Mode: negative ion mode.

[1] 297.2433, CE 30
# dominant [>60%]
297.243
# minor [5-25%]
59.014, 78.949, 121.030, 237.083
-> The ion is C18H33O3-. Confidence 0.95. Elutes at 0.9 min.
Fragment ions: 59.014 C2H3O2- | 297.243 C18H33O3- precursor

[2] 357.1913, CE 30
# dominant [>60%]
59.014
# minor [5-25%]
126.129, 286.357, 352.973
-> The ion is C18H29O7-. Confidence 0.90. Elutes at 0.9 min.
Fragment ions: 59.014 C2H3O2-

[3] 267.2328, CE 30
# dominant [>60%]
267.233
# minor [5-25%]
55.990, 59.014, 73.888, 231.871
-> The ion is C17H31O2-. Another ion of the same compound would help confirm this. Confidence 0.93. Elutes at 0.7 min.
Fragment ions: 59.014 C2H3O2- | 267.233 C17H31O2- precursor

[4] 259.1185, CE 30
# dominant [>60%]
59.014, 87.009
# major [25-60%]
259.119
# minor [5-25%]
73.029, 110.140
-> The ion is C12H19O6-. Confidence 0.99. Elutes at 0.8 min.
Fragment ions: 59.014 C2H3O2- | 73.029 C3H5O2- | 87.009 C3H3O3- | 259.119 C12H19O6- precursor

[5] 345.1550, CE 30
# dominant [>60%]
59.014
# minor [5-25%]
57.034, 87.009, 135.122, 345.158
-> The ion is C16H25O8-. Confidence 0.99. Elutes at 0.9 min.
Fragment ions: 57.034 C3H5O- | 59.014 C2H3O2- | 87.009 C3H3O3- | 345.158 C16H25O8- precursor

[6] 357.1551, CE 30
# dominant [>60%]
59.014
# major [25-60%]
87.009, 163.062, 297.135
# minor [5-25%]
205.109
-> The ion is C17H25O8-. Confidence 0.98. Elutes at 0.8 min.
Fragment ions: 59.014 C2H3O2- | 87.009 C3H3O3- | 163.062 C6H11O5- | 205.109 C9H17O5-

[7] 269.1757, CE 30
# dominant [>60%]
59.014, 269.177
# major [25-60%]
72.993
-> The ion is C15H25O4-. Confidence 0.98. Elutes at 0.8 min.
Fragment ions: 59.014 C2H3O2- | 72.993 C2HO3- | 269.177 C15H25O4- precursor

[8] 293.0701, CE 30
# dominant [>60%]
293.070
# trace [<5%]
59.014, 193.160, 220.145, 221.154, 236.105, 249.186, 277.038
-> Unassigned. Elutes at 0.9 min.

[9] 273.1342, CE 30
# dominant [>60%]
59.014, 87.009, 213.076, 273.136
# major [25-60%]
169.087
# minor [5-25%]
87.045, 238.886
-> The ion is C13H21O6-. Confidence 1.00. Elutes at 0.9 min.
Fragment ions: 59.014 C2H3O2- | 87.009 C3H3O3- | 87.045 C4H7O2- | 169.087 C9H13O3- | 213.076 C10H13O5- loss of C3H8O | 273.136 C13H21O6- precursor

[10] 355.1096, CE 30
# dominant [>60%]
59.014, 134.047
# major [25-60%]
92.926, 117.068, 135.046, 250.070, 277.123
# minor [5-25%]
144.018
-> Likely formula C13H24N2O5S ([M+Cl]-, ion C13H24ClN2O5S-). Likely class: Carboxylic acids and derivatives. Another ion of the same compound would help confirm this. Confidence 0.93. Elutes at 0.7 min.
Fragment ions: 59.014 C2H3O2- | 135.046 C8H7O2- | 144.018 C4H4N2O4-• | 277.123 C11H21N2O4S- loss of C2H3ClO

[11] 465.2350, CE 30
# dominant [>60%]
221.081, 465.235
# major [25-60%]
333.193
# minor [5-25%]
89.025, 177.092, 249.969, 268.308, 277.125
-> Unknown. Elutes at 0.8 min.

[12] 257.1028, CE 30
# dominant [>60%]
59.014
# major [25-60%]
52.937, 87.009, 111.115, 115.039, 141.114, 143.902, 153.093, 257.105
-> The ion is C12H17O6-. Confidence 0.93. Elutes at 0.8 min.
Fragment ions: 59.014 C2H3O2- | 87.009 C3H3O3- | 115.039 C5H7O3- | 153.093 C9H13O2- | 257.105 C12H17O6- precursor

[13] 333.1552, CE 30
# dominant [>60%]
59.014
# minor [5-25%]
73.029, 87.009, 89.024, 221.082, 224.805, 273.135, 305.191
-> The ion is C15H25O8-. Confidence 0.98. Elutes at 0.9 min.
Fragment ions: 59.014 C2H3O2- | 73.029 C3H5O2- | 87.009 C3H3O3- | 89.024 C3H5O3- | 221.082 C12H13O4- | 273.135 C13H21O6- loss of C2H4O2

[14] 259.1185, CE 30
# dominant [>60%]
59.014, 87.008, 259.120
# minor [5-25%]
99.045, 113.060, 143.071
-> The ion is C12H19O6-. Confidence 0.99. Elutes at 0.9 min.
Fragment ions: 59.014 C2H3O2- | 87.008 C3H3O3- | 99.045 C5H7O2- | 113.060 C6H9O2- | 143.071 C7H11O3- | 259.120 C12H19O6- precursor

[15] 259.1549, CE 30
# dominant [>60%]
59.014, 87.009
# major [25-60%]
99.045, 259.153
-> The ion is C13H23O5-. Confidence 1.00. Elutes at 0.9 min.
Fragment ions: 59.014 C2H3O2- | 87.009 C3H3O3- | 99.045 C5H7O2- | 259.153 C13H23O5- precursor

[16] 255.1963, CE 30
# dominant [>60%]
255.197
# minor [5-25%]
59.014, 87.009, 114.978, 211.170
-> The ion is C15H27O3-. Confidence 0.98. Elutes at 0.9 min.
Fragment ions: 59.014 C2H3O2- | 87.009 C3H3O3- | 211.170 C13H23O2- loss of C2H4O | 255.197 C15H27O3- precursor

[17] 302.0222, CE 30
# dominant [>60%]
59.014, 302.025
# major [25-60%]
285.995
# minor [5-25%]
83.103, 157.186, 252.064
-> Unknown. Elutes at 0.9 min.

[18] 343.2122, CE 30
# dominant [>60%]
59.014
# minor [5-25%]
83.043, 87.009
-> The ion is C18H31O6-. Confidence 0.98. Elutes at 0.9 min.
Fragment ions: 59.014 C2H3O2- | 87.009 C3H3O3-

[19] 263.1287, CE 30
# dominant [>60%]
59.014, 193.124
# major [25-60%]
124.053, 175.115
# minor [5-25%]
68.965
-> The ion is C15H19O4-. Confidence 0.95. Elutes at 0.9 min.
Fragment ions: 59.014 C2H3O2- | 124.053 C7H8O2-• | 193.124 C12H17O2- loss of C3H2O2

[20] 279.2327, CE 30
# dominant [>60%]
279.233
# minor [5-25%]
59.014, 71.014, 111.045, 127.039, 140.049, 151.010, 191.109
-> The ion is C18H31O2-. Confidence 0.95. Elutes at 0.8 min.
Fragment ions: 59.014 C2H3O2- | 71.014 C3H3O2- | 111.045 C6H7O2- | 279.233 C18H31O2- precursor

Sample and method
Species: Caenorhabditis elegans
Mass spectrometer: Thermo Orbitrap ID-X Tribrid
Study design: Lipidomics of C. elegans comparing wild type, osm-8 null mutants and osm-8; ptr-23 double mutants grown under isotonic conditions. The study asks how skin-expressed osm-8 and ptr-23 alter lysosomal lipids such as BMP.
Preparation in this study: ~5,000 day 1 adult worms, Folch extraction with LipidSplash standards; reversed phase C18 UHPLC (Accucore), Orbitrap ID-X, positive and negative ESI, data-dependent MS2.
This injection: medium: NGM plates with OP50, 51 mM NaCl; material: whole worms (day 1 adults); method: negative mode lipidomics, C18; genotype: osm-8(dr170) ptr-23(dr180) double mutant; time: day 1 adult
Title: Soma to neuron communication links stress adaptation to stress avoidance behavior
